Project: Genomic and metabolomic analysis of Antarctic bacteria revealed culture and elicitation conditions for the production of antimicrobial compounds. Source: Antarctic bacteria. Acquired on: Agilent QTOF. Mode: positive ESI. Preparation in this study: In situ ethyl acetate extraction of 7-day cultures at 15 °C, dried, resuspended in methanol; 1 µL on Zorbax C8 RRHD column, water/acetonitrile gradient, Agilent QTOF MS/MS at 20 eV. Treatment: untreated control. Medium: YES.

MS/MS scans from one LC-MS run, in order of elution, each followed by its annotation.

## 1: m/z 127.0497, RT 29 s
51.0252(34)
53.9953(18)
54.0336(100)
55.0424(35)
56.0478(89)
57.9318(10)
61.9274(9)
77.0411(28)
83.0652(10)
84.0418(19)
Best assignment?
Likely formula C5H6N2O2 ([M+H]+, ion C5H7N2O2+). (p = 0.92).
Assigned peaks: 56.0478 C3H6N+ | 54.0336 C3H4N+
Ranked candidates for C5H6N2O2 [M+H]+: Thymine, Cc1cnc(O)nc1O 22% | 3-amino-1,5-dihydropyridine-2,6-dione, NC1=CCC(=O)NC1=O 6% | other 72%

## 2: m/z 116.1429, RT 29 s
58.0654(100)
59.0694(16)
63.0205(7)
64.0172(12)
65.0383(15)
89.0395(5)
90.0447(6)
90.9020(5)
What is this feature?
The ion is C7H18N+. Class: Organonitrogen compounds. (p = 1.00).
Assigned peaks: 58.0654 C3H8N+
Ranked candidates for C7H18N [M]+: butyl(trimethyl)azanium, CCCC[N+](C)(C)C 13% | other 87%

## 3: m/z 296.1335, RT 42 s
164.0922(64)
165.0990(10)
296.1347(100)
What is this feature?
Likely formula C12H17N5O4 ([M+H]+, ion C12H18N5O4+). Class: Purine nucleosides. (p = 0.92).
Assigned peaks: 296.1347 precursor | 164.0922 C7H10N5+
Ranked candidates for C12H17N5O4 [M+H]+: n6-ethyladenosine, CCNc1ncnc2c1ncn2C1OC(CO)C(O)C1O 37% | other 63%

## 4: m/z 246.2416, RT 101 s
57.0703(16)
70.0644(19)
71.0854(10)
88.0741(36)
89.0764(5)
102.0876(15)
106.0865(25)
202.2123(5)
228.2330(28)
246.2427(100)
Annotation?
The ion is C14H32NO2+. (p = 1.00).
Assigned peaks: 246.2427 precursor | 228.2330 C14H30NO+ | 71.0854 C5H11+ | 57.0703 C4H9+

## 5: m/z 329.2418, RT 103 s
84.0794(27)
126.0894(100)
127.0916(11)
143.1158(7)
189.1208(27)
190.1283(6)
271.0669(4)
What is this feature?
Likely formula C17H32N2O4 ([M+H]+, ion C17H33N2O4+). Class: Carboxylic acids and derivatives. (p = 0.95).
Assigned peaks: 189.1208 C8H17N2O3+ | 143.1158 C7H15N2O+ | 126.0894 C7H12NO+ | 84.0794 C5H10N+

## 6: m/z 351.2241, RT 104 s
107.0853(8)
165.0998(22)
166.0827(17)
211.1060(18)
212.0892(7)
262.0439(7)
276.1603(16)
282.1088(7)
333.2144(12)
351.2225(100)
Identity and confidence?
Likely formula C17H32N2O4 ([M+Na]+, ion C17H32N2NaO4+). Class: Carboxylic acids and derivatives. This ion alone may not settle the call. (p = 0.93).
Assigned peaks: 351.2225 precursor | 333.2144 C17H30N2NaO3+ | 166.0827 C7H13NNaO2+ | 165.0998 C7H14N2NaO+ | 107.0853 C8H11+

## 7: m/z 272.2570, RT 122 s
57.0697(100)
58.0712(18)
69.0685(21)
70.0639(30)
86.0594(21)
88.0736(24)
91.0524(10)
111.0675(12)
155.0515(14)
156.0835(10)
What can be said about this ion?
Likely formula C16H33NO2 ([M+H]+, ion C16H34NO2+). (p = 0.94).
Assigned peaks: 91.0524 C7H7+ | 86.0594 C4H8NO+ | 70.0639 C4H8N+ | 69.0685 C5H9+ | 57.0697 C4H9+
Ranked candidates for C16H33NO2 [M+H]+: delmopinol, CCCC(CCC)CCCC1COCCN1CCO 46% | other 54%

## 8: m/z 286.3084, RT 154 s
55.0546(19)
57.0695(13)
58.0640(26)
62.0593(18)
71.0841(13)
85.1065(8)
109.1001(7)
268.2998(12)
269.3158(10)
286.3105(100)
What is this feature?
Likely formula C18H39NO ([M+H]+, ion C18H40NO+). (p = 0.72).
Assigned peaks: 286.3105 precursor | 268.2998 C18H38N+ | 109.1001 C8H13+ | 71.0841 C5H11+ | 62.0593 C2H8NO+ | 58.0640 C3H8N+ | 57.0695 C4H9+ | 55.0546 C4H7+

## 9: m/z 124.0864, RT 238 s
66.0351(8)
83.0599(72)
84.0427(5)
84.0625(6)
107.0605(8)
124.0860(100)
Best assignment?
The ion is C6H10N3+. (p = 1.00).
Assigned peaks: 124.0860 precursor | 107.0605 C6H7N2+ | 83.0599 C4H7N2+ | 66.0351 C4H4N+
